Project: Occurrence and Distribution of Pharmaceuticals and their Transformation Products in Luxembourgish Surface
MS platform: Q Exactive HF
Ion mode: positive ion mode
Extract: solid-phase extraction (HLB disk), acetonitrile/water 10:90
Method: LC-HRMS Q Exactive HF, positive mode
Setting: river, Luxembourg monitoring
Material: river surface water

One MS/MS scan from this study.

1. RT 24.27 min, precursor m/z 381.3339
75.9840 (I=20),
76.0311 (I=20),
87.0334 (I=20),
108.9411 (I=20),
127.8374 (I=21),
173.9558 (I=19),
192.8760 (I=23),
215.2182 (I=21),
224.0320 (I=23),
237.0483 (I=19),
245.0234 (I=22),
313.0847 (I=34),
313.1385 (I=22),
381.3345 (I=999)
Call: Unassigned.
